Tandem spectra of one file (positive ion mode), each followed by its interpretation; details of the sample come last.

{"spectrum": "F1", "prec_mz": 575.3353, "charge": "1+", "productMz": [98.984, 155.010, 173.021, 239.238, 261.036, 299.161, 313.274, 314.277, 315.281, 335.073], "intensity": [3, 13, 2, 4, 3, 3, 100, 21, 2, 3], "annotation": ["", "", "", "", "", "", "C19H37O3+", "", "", ""]}
-> Composition C34H48NaO6+; not identified further. tR 405 s.
Ranked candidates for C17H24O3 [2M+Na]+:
- shogaol, CCCCCC=CC(=O)CCc1ccc(O)c(OC)c1: 0.30
- other: 0.70

{"spectrum": "F2", "prec_mz": 373.1988, "charge": "1+", "productMz": [107.048, 133.064, 137.062, 147.081, 231.142, 231.174, 313.176, 349.134, 367.141, 373.200], "intensity": [91, 35, 4, 21, 4, 11, 39, 7, 9, 100], "annotation": ["C7H7O+", "C9H9O+", "", "C10H11O+", "", "C16H23O+ (C4H7NaO4 lost)", "C18H26NaO3+ (C2H4O2 lost)", "", "", "C20H30NaO5+ (precursor)"]}
-> Likely formula C20H30O5 ([M+Na]+, ion C20H30NaO5+). tR 421 s.
Ranked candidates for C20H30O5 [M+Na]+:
- CCCCCC(CC(CCc1ccc(O)cc1)OC(C)=O)OC(C)=O (in silico): 0.19
- other: 0.81

{"spectrum": "F3", "prec_mz": 317.2476, "charge": "1+", "productMz": [103.054, 117.069, 122.036, 131.049, 131.086, 137.059, 145.064, 151.076, 159.080, 163.075, 177.090, 191.106, 317.248], "intensity": [6, 6, 5, 31, 2, 100, 17, 3, 6, 38, 20, 4, 3], "annotation": ["C8H7+", "C9H9+", "", "C9H7O+ (C12H26O lost)", "", "C8H9O2+ (C13H24 lost)", "C10H9O+ (C11H24O lost)", "", "C11H11O+ (C10H22O lost)", "C10H11O2+ (C11H22 lost)", "C11H13O2+ (C10H20 lost)", "C12H15O2+ (C9H18 lost)", "C21H33O2+ (precursor)"]}
-> Composition C21H33O2+; not identified further. tR 423 s.
Ranked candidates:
- CCCCCCCCCC=CC(O)CCc1ccc(O)c(OC)c1 as [M+H-H2O]+ (in silico): 0.06
- 1-(4-hydroxy-3-methoxyphenyl)tetradecane-3,5-diol, CCCCCCCCCC(O)CC(O)CCc1ccc(O)c(OC)c1 as [M+H-2H2O]+: 0.05
- other: 0.89

{"spectrum": "F4", "prec_mz": 321.2062, "charge": "1+", "productMz": [103.054, 117.069, 122.036, 131.049, 132.052, 137.059, 138.063, 145.064, 163.075, 164.079, 177.091], "intensity": [4, 3, 4, 24, 2, 100, 8, 7, 24, 2, 6], "annotation": ["C8H7+", "", "", "C9H7O+ (C10H22O3 lost)", "", "C8H9O2+ (C11H20O2 lost)", "", "C10H9O+ (C9H20O3 lost)", "C10H11O2+ (C9H18O2 lost)", "", "C11H13O2+ (C8H16O2 lost)"]}
-> Composition C19H29O4+; not identified further. tR 424 s.

{"spectrum": "F5", "prec_mz": 351.2533, "charge": "1+", "productMz": [85.102, 103.054, 122.036, 131.049, 132.052, 137.060, 138.063, 145.028, 149.057, 151.074, 155.144, 163.075, 177.054, 177.091], "intensity": [2, 15, 4, 100, 11, 93, 7, 16, 2, 3, 8, 35, 20, 3], "annotation": ["", "C8H7+", "", "C9H7O+", "", "C8H9O2+", "", "C9H5O2+", "", "", "", "C10H11O2+ (C11H24O2 lost)", "C10H9O3+ (C11H26O lost)", ""]}
-> Likely formula C21H34O4 ([M+H]+, ion C21H35O4+). tR 437 s.
Ranked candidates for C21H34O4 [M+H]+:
- CCCCCCCCCC(=O)CC(O)CCc1ccc(O)c(OC)c1 (in silico): 0.16
- other: 0.84

{"spectrum": "F6", "prec_mz": 333.2428, "charge": "1+", "productMz": [115.054, 117.070, 118.073, 119.085, 137.059, 138.063, 143.049, 145.064, 146.068, 162.067, 163.073, 175.075, 177.091, 178.094, 179.070, 189.091, 212.237], "intensity": [4, 21, 2, 13, 48, 4, 5, 97, 10, 30, 5, 5, 100, 11, 3, 4, 3], "annotation": ["", "C9H9+", "", "", "C8H9O2+ (C13H24O lost)", "", "", "C10H9O+ (C11H24O2 lost)", "", "C10H10O2+•", "", "", "C11H13O2+ (C10H20O lost)", "", "", "", ""]}
-> C21H34O4, seen as [M+H-H2O]+. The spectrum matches 10-Gingerol, CCCCCCCCCC(O)CC(=O)CCc1ccc(O)c(OC)c1 (MSI level 2). The spectrum does not place double bonds or branches. tR 440 s.

{"spectrum": "F7", "prec_mz": 275.2006, "charge": "1+", "productMz": [121.064, 145.063, 146.073, 147.078, 151.075, 159.080, 160.087, 162.068, 165.088, 173.097, 176.081, 177.091, 178.094, 189.091, 190.097, 191.106, 205.122, 275.200], "intensity": [10, 8, 42, 12, 63, 12, 15, 13, 6, 7, 9, 100, 15, 19, 6, 59, 11, 8], "annotation": ["C8H9O+ (C10H18O lost)", "C10H9O+ (C8H18O lost)", "C10H10O+•", "", "C9H11O2+ (C9H16 lost)", "C11H11O+ (C7H16O lost)", "C11H12O+•", "C10H10O2+•", "", "", "", "C11H13O2+ (C7H14 lost)", "", "C12H13O2+ (C6H14 lost)", "", "C12H15O2+ (C6H12 lost)", "C13H17O2+ (C5H10 lost)", "C18H27O2+ (precursor)"]}
-> Composition C18H27O2+; not identified further. tR 449 s.
Ranked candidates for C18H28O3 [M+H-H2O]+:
- CCCCCCCC(O)C=Cc1ccc(OC)c(OC)c1 (in silico): 0.10
- other: 0.90

{"spectrum": "F8", "prec_mz": 335.2219, "charge": "1+", "productMz": [119.085, 120.089, 136.051, 146.072, 151.075, 152.079, 160.087, 177.090, 178.093, 191.106], "intensity": [13, 5, 3, 10, 100, 8, 3, 42, 6, 9], "annotation": ["C9H11+", "", "", "C10H10O+•", "C9H11O2+ (C11H20O2 lost)", "", "", "C11H13O2+ (C9H18O2 lost)", "", "C12H15O2+ (C8H16O2 lost)"]}
-> Composition C20H31O4+; not identified further. tR 450 s.

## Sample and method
Source given for the study: food metagenome
Mass spectrometer: maXis
Method: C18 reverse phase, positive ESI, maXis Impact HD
Extract: ethanol-water
Material: beverage
Project: GFOP - Food - Plate1-26;28
MassIVE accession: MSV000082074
